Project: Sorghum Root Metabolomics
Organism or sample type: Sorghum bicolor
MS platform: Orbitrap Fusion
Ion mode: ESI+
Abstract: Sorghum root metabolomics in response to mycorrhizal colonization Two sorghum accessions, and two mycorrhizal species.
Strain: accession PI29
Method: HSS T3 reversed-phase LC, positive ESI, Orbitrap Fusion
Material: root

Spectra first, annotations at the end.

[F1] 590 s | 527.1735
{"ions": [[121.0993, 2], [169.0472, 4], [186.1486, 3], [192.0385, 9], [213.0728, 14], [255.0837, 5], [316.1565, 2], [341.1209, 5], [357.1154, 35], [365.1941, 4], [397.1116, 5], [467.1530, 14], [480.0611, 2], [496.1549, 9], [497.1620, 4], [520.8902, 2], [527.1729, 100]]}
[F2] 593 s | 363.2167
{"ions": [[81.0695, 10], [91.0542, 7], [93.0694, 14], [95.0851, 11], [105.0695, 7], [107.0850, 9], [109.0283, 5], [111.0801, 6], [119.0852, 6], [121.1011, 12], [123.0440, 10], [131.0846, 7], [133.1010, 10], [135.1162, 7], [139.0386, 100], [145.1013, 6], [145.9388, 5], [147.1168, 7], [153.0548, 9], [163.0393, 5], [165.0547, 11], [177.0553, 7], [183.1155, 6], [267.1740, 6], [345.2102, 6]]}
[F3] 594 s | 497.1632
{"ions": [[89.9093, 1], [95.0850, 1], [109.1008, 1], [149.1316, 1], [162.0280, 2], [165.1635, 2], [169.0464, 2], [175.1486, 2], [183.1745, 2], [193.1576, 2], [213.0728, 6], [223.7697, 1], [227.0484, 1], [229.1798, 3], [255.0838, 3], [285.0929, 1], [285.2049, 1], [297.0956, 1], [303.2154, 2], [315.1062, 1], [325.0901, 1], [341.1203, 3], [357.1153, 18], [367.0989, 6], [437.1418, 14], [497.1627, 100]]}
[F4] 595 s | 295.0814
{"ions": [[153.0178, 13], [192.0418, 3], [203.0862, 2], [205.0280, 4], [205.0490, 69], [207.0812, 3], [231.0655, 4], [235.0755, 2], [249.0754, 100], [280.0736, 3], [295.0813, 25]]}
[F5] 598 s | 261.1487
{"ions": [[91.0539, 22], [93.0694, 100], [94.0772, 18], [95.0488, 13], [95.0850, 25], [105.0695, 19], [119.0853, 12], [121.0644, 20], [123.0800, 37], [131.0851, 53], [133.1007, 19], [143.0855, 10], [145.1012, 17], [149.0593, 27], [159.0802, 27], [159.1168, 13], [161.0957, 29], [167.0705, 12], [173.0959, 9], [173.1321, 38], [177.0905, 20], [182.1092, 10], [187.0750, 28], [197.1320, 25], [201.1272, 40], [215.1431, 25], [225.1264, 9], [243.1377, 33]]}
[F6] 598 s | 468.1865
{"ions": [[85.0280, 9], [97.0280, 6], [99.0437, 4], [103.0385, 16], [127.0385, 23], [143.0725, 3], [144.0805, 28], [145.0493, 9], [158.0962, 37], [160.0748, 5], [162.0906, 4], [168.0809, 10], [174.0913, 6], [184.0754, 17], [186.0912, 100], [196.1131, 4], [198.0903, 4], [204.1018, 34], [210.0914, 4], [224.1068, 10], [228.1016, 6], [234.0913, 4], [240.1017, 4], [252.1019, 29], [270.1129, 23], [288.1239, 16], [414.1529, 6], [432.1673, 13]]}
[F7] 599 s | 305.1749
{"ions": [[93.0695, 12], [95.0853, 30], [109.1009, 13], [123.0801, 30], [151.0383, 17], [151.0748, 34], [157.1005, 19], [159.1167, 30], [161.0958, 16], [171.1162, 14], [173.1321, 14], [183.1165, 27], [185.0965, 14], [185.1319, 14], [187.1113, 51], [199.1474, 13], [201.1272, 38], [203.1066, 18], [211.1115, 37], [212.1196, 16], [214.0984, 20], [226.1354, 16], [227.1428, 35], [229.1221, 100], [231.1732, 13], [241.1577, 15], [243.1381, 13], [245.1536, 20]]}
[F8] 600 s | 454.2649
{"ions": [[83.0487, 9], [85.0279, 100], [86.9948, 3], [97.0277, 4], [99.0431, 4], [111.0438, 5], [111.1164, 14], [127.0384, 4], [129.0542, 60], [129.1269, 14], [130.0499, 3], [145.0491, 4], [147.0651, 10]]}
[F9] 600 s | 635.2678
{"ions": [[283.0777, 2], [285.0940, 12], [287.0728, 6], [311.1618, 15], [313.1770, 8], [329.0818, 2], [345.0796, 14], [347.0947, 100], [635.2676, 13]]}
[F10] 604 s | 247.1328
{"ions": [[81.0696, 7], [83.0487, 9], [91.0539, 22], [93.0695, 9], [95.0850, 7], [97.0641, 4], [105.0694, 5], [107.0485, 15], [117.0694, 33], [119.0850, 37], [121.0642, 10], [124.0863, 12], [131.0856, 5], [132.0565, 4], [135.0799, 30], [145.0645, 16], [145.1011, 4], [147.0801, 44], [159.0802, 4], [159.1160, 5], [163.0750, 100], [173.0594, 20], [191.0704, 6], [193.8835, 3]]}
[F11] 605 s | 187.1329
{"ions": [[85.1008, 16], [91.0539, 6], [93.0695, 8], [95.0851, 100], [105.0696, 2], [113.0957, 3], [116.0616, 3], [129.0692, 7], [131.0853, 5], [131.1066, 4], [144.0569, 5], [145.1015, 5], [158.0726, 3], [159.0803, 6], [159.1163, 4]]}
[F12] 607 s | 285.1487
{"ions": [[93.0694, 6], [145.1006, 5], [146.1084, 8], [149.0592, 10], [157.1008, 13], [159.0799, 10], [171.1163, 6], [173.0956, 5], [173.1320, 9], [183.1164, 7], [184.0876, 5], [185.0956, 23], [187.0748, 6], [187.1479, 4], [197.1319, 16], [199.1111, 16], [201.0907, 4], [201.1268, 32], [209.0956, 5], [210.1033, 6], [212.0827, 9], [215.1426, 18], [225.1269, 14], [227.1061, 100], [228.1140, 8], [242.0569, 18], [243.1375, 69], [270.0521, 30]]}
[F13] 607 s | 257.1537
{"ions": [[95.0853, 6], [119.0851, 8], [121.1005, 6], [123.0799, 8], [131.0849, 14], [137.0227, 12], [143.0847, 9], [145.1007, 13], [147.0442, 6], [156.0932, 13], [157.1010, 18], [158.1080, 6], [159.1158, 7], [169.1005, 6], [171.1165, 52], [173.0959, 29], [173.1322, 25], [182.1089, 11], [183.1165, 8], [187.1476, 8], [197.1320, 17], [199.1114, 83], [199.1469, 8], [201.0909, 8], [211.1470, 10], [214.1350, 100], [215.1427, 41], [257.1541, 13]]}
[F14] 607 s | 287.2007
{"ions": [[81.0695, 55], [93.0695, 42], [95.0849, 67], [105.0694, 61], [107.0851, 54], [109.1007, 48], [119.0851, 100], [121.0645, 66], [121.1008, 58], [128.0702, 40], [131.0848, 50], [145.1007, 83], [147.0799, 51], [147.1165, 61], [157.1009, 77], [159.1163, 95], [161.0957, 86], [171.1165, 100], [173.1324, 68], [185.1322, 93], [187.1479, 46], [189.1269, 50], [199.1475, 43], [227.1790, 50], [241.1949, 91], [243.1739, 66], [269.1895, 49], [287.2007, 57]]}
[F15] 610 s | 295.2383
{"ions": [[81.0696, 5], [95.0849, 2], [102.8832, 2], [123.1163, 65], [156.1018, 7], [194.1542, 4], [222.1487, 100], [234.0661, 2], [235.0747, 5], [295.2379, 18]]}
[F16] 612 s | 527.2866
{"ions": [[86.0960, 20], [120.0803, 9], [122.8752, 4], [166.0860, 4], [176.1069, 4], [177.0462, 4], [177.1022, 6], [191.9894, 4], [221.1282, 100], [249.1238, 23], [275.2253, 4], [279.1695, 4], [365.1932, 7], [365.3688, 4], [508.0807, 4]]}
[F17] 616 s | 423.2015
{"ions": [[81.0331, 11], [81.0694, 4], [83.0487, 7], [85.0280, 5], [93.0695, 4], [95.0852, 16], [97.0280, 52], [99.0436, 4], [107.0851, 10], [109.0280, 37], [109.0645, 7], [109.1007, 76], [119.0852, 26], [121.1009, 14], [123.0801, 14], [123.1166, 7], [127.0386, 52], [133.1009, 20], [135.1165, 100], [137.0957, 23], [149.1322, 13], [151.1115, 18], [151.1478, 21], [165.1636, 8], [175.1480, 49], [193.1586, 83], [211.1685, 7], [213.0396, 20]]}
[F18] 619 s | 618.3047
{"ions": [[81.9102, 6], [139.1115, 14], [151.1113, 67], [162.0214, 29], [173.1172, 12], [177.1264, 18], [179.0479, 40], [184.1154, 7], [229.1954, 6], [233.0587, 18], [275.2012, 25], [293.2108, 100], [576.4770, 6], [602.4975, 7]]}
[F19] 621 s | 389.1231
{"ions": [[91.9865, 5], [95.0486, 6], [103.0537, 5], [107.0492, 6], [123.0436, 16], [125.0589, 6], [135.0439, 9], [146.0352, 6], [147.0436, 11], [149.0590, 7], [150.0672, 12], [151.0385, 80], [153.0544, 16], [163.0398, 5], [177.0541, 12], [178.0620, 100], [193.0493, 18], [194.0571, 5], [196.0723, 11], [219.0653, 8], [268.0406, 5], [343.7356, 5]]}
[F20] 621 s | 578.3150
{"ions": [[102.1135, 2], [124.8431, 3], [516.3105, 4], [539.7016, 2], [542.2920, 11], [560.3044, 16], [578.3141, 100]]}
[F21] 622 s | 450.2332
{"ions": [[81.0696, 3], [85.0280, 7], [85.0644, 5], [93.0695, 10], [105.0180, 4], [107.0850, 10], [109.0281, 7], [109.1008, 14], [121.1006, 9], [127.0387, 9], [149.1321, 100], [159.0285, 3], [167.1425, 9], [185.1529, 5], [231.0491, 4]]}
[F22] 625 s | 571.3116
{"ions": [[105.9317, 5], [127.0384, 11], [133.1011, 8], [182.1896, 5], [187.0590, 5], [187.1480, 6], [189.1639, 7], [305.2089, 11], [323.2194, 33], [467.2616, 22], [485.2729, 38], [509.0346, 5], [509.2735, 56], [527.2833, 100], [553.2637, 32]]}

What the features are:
F1 (527.1735): Ion C22H32NaO13+, likely [M+Na]+ of C22H32O13; structure open.
Peak assignments: 169.0472 C6H10NaO4+; 192.0385 C8H9NaO4+•; 213.0728 C8H14NaO5+; 255.0837 C10H16NaO6+; 357.1154 C14H22NaO9+; 365.1941 C20H29O6+; 397.1116 C18H21O10+; 467.1530 C22H27O11+; 496.1549 C21H29NaO12+•; 497.1620 C21H30NaO12+; 527.1729 C22H32NaO13+ (precursor)
F2 (363.2167): Ion formula C21H31O5+; adduct and structure open.
Peak assignments: 81.0695 C6H9+; 91.0542 C7H7+; 93.0694 C7H9+; 95.0851 C7H11+; 105.0695 C8H9+; 107.0850 C8H11+; 109.0283 C6H5O2+; 111.0801 C7H11O+; 119.0852 C9H11+; 121.1011 C9H13+; 123.0440 C7H7O2+; 131.0846 C10H11+; 133.1010 C10H13+; 135.1162 C10H15+; 139.0386 C7H7O3+; 145.1013 C11H13+; 147.1168 C11H15+; 153.0548 C8H9O3+; 163.0393 C9H7O3+; 165.0547 C9H9O3+; 183.1155 C14H15+; 267.1740 C19H23O+
F3 (497.1632): Ion C21H30NaO12+, likely [M+Na]+ of C21H30O12; structure open.
Peak assignments: 95.0850 C7H11+; 109.1008 C8H13+; 149.1316 C11H17+; 165.1635 C12H21+; 169.0464 C6H10NaO4+; 183.1745 C12H23O+; 193.1576 C13H21O+; 213.0728 C8H14NaO5+; 229.1798 C13H25O3+; 255.0838 C10H16NaO6+; 285.0929 C11H18NaO7+; 297.0956 C14H17O7+; 315.1062 C14H19O8+; 325.0901 C15H17O8+; 341.1203 C14H22NaO8+; 357.1153 C14H22NaO9+; 367.0989 C15H20NaO9+; 437.1418 C21H25O10+; 497.1627 C21H30NaO12+ (precursor)
F4 (295.0814): Ion C14H15O7+, likely [M+H]+ of C14H14O7; structure open. Class: Benzopyrans.
Peak assignments: 153.0178 C7H5O4+; 205.0490 C11H9O4+; 249.0754 C13H13O5+; 295.0813 C14H15O7+ (precursor)
Structure candidates for C14H14O7 [M+H]+, most likely first: O=C(O)C(O)CCCc1cc(=O)c2c(O)cc(O)cc2o1 (in silico) 15%; not listed 85%
F5 (261.1487): Ion C16H21O3+, likely [M+H]+ of C16H20O3; structure open.
Peak assignments: 91.0539 C7H7+; 93.0694 C7H9+; 95.0488 C6H7O+; 95.0850 C7H11+; 105.0695 C8H9+; 119.0853 C9H11+; 121.0644 C8H9O+; 123.0800 C8H11O+; 131.0851 C10H11+; 133.1007 C10H13+; 143.0855 C11H11+; 145.1012 C11H13+; 149.0593 C9H9O2+; 159.0802 C11H11O+; 159.1168 C12H15+; 161.0957 C11H13O+; 167.0705 C9H11O3+; 173.0959 C12H13O+; 173.1321 C13H17+; 177.0905 C11H13O2+; 187.0750 C12H11O2+; 197.1320 C15H17+; 201.1272 C14H17O+; 215.1431 C15H19O+; 225.1264 C16H17O+; 243.1377 C16H19O2+
F6 (468.1865): Ion C22H30NO10+, likely [M+H]+ of C22H29NO10; structure open.
Peak assignments: 85.0280 C4H5O2+; 97.0280 C5H5O2+; 103.0385 C4H7O3+; 127.0385 C6H7O3+; 144.0805 C10H10N+; 145.0493 C6H9O4+; 158.0962 C11H12N+; 160.0748 C10H10NO+; 168.0809 C12H10N+; 174.0913 C11H12NO+; 184.0754 C12H10NO+; 186.0912 C12H12NO+; 204.1018 C12H14NO2+; 210.0914 C14H12NO+; 224.1068 C15H14NO+; 228.1016 C14H14NO2+; 234.0913 C16H12NO+; 240.1017 C15H14NO2+; 252.1019 C16H14NO2+; 414.1529 C22H24NO7+
Structure candidates for C22H29NO10 [M+H]+, most likely first: CC(O)(CC(=O)O)CC(=O)OCC1OC(OCCc2c[nH]c3ccccc23)C(O)C(O)C1O (in silico) 11%; not listed 89%
F7 (305.1749): Ion formula C18H25O4+; adduct and structure open.
Peak assignments: 93.0695 C7H9+; 95.0853 C7H11+; 109.1009 C8H13+; 123.0801 C8H11O+; 151.0383 C8H7O3+; 151.0748 C9H11O2+; 157.1005 C12H13+; 159.1167 C12H15+; 161.0958 C11H13O+; 171.1162 C13H15+; 173.1321 C13H17+; 183.1165 C14H15+; 185.1319 C14H17+; 187.1113 C13H15O+; 199.1474 C15H19+; 201.1272 C14H17O+; 203.1066 C13H15O2+; 211.1115 C15H15O+; 212.1196 C15H16O+•; 214.0984 C14H14O2+•; 226.1354 C16H18O+•; 227.1428 C16H19O+; 229.1221 C15H17O2+; 231.1732 C16H23O+; 241.1577 C17H21O+; 243.1381 C16H19O2+; 245.1536 C16H21O2+
F8 (454.2649): Ion C20H40NO10+, likely [M+NH4]+ of C20H36O10; structure open. Class: Fatty Acyls.
Peak assignments: 83.0487 C5H7O+; 85.0279 C4H5O2+; 97.0277 C5H5O2+; 111.0438 C6H7O2+; 111.1164 C8H15+; 129.0542 C6H9O3+; 129.1269 C8H17O+; 147.0651 C6H11O4+
Structure candidates for C20H36O10 [M+NH4]+, most likely first: C=CC(CCCCC)OC1OC(COC2OC(C)C(O)C(O)C2O)C(O)C(O)C1O 19%; not listed 81%
F9 (635.2678): Ion C30H44NaO13+, likely [M+Na]+ of C30H44O13; structure open.
Peak assignments: 285.0940 C11H18NaO7+; 287.0728 C10H16NaO8+; 313.1770 C18H26NaO3+; 345.0796 C14H17O10+; 347.0947 C12H20NaO10+; 635.2676 C30H44NaO13+ (precursor)
F10 (247.1328): Ion formula C15H19O3+; adduct and structure open.
Peak assignments: 81.0696 C6H9+; 83.0487 C5H7O+; 91.0539 C7H7+; 93.0695 C7H9+; 95.0850 C7H11+; 97.0641 C6H9O+; 105.0694 C8H9+; 107.0485 C7H7O+; 117.0694 C9H9+; 119.0850 C9H11+; 121.0642 C8H9O+; 131.0856 C10H11+; 135.0799 C9H11O+; 145.0645 C10H9O+; 147.0801 C10H11O+; 159.1160 C12H15+; 163.0750 C10H11O2+; 173.0594 C11H9O2+; 191.0704 C11H11O3+
F11 (187.1329): Ion formula C10H19O3+; adduct and structure open.
Peak assignments: 85.1008 C6H13+; 91.0539 C7H7+; 93.0695 C7H9+; 95.0851 C7H11+
F12 (285.1487): Ion formula C18H21O3+; adduct and structure open.
Peak assignments: 93.0694 C7H9+; 145.1006 C11H13+; 149.0592 C9H9O2+; 157.1008 C12H13+; 159.0799 C11H11O+; 171.1163 C13H15+; 173.0956 C12H13O+; 173.1320 C13H17+; 183.1164 C14H15+; 185.0956 C13H13O+; 187.0748 C12H11O2+; 187.1479 C14H19+; 197.1319 C15H17+; 199.1111 C14H15O+; 201.0907 C13H13O2+; 201.1268 C14H17O+; 209.0956 C15H13O+; 215.1426 C15H19O+; 225.1269 C16H17O+; 227.1061 C15H15O2+; 243.1375 C16H19O2+
F13 (257.1537): Ion formula C17H21O2+; adduct and structure open.
Peak assignments: 95.0853 C7H11+; 119.0851 C9H11+; 121.1005 C9H13+; 123.0799 C8H11O+; 131.0849 C10H11+; 143.0847 C11H11+; 145.1007 C11H13+; 147.0442 C9H7O2+; 156.0932 C12H12+•; 157.1010 C12H13+; 159.1158 C12H15+; 169.1005 C13H13+; 171.1165 C13H15+; 173.0959 C12H13O+; 173.1322 C13H17+; 182.1089 C14H14+•; 183.1165 C14H15+; 187.1476 C14H19+; 197.1320 C15H17+; 199.1114 C14H15O+; 199.1469 C15H19+; 201.0909 C13H13O2+; 211.1470 C16H19+; 214.1350 C15H18O+•; 215.1427 C15H19O+; 257.1541 C17H21O2+ (precursor)
F14 (287.2007): Ion formula C19H27O2+; adduct and structure open.
Peak assignments: 81.0695 C6H9+; 93.0695 C7H9+; 95.0849 C7H11+; 105.0694 C8H9+; 107.0851 C8H11+; 109.1007 C8H13+; 119.0851 C9H11+; 121.0645 C8H9O+; 121.1008 C9H13+; 131.0848 C10H11+; 145.1007 C11H13+; 147.0799 C10H11O+; 147.1165 C11H15+; 157.1009 C12H13+; 159.1163 C12H15+; 161.0957 C11H13O+; 171.1165 C13H15+; 173.1324 C13H17+; 185.1322 C14H17+; 187.1479 C14H19+; 189.1269 C13H17O+; 199.1475 C15H19+; 227.1790 C17H23+; 241.1949 C18H25+; 243.1739 C17H23O+; 269.1895 C19H25O+; 287.2007 C19H27O2+ (precursor)
F15 (295.2383): Ion C17H31N2O2+, likely [M+H]+ of C17H30N2O2; structure open.
Peak assignments: 81.0696 C6H9+; 123.1163 C9H15+; 156.1018 C8H14NO2+; 222.1487 C13H20NO2+; 295.2379 C17H31N2O2+ (precursor)
Structure candidates for C17H30N2O2 [M+H]+, most likely first: CC1(C)CC(N2C(=O)CC(C(C)(C)C)C2=O)CC(C)(C)N1 7%; CCC(C)C1CC(=O)N(C2CC(C)(C)NC(C)(C)C2)C1=O 5%; CCCCC1CC(=O)N(C2CC(C)(C)NC(C)(C)C2)C1=O 4%; CC(C)CC1CC(=O)N(C2CC(C)(C)NC(C)(C)C2)C1=O 3%; not listed 81%
F16 (527.2866): Ion C28H39N4O6+, likely [M+H]+ of C28H38N4O6; structure open. Class: Polypeptides.
Peak assignments: 86.0960 C5H12N+; 120.0803 C8H10N+; 166.0860 C9H12NO2+; 176.1069 C11H14NO+; 177.1022 C10H13N2O+; 221.1282 C12H17N2O2+; 279.1695 C15H23N2O3+
Structure candidates for C28H38N4O6 [M+H]+, most likely first: CC(C)CC(NC(=O)C(Cc1ccccc1)NC(=O)C(N)C(C)O)C(=O)NC(Cc1ccccc1)C(=O)O (in silico) 9%; CCC(C)C(NC(=O)C(Cc1ccccc1)NC(=O)C(N)C(C)O)C(=O)NC(Cc1ccccc1)C(=O)O (in silico) 8%; not listed 83%
F17 (423.2015): Ion formula C22H31O8+; adduct and structure open.
Peak assignments: 81.0331 C5H5O+; 81.0694 C6H9+; 83.0487 C5H7O+; 85.0280 C4H5O2+; 93.0695 C7H9+; 95.0852 C7H11+; 97.0280 C5H5O2+; 99.0436 C5H7O2+; 107.0851 C8H11+; 109.0280 C6H5O2+; 109.0645 C7H9O+; 109.1007 C8H13+; 119.0852 C9H11+; 121.1009 C9H13+; 123.0801 C8H11O+; 123.1166 C9H15+; 127.0386 C6H7O3+; 133.1009 C10H13+; 135.1165 C10H15+; 137.0957 C9H13O+; 149.1322 C11H17+; 151.1115 C10H15O+; 151.1478 C11H19+; 165.1636 C12H21+; 175.1480 C13H19+; 193.1586 C13H21O+; 211.1685 C13H23O2+; 213.0396 C9H9O6+
F18 (618.3047): Ion C28H48N3O10S+, likely [M+H]+ of C28H47N3O10S; structure open. Class: Carboxylic acids and derivatives.
Peak assignments: 139.1115 C9H15O+; 151.1113 C10H15O+; 162.0214 C5H8NO3S+; 173.1172 C9H17O3+; 177.1264 C12H17O+; 184.1154 C10H18NS+; 293.2108 C18H29O3+
Structure candidates for C28H47N3O10S [M+H]+, most likely first: CCCCCC(=O)C=CC(SCC(NC(=O)CCC(N)C(=O)O)C(=O)NCC(=O)O)C(O)CCCCCCCC(=O)O (in silico) 13%; CCCCCC(=O)CC(SCC(NC(=O)CCC(N)C(=O)O)C(=O)NCC(=O)O)C1OC1CCCCCCCC(=O)O (in silico) 3%; not listed 84%
F19 (389.1231): Ion C20H21O8+, likely [M+H]+ of C20H20O8; structure open.
Peak assignments: 95.0486 C6H7O+; 103.0537 C8H7+; 107.0492 C7H7O+; 123.0436 C7H7O2+; 125.0589 C7H9O2+; 135.0439 C8H7O2+; 147.0436 C9H7O2+; 149.0590 C9H9O2+; 150.0672 C9H10O2+•; 151.0385 C8H7O3+; 153.0544 C8H9O3+; 177.0541 C10H9O3+; 178.0620 C10H10O3+•; 193.0493 C10H9O4+; 196.0723 C10H12O4+•; 219.0653 C12H11O4+
Structure candidates for C20H20O8 [M+H]+, most likely first: COc1cc(C2Oc3cc(C=CC=O)cc(OC)c3OC2CO)cc(O)c1O 14%; not listed 86%
F20 (578.3150): Level 4: C31H50NO5P2+.
Peak assignments: 542.2920 C31H46NO3P2+; 560.3044 C31H48NO4P2+; 578.3141 C31H50NO5P2+ (precursor)
F21 (450.2332): Ion C20H36NO10+, likely [M+NH4]+ of C20H32O10; structure open.
Peak assignments: 85.0280 C4H5O2+; 85.0644 C5H9O+; 93.0695 C7H9+; 105.0180 C3H5O4+; 107.0850 C8H11+; 109.0281 C6H5O2+; 109.1008 C8H13+; 121.1006 C9H13+; 127.0387 C6H7O3+; 149.1321 C11H17+; 167.1425 C11H19O+; 185.1529 C11H21O2+
F22 (571.3116): Ion formula C29H47O11+; adduct and structure open. Another ion of the same compound would help confirm this.
Peak assignments: 127.0384 C6H7O3+; 133.1011 C10H13+; 187.0590 C8H11O5+; 187.1480 C14H19+; 189.1639 C14H21+; 467.2616 C25H39O8+; 485.2729 C25H41O9+; 509.2735 C27H41O9+; 527.2833 C27H43O10+
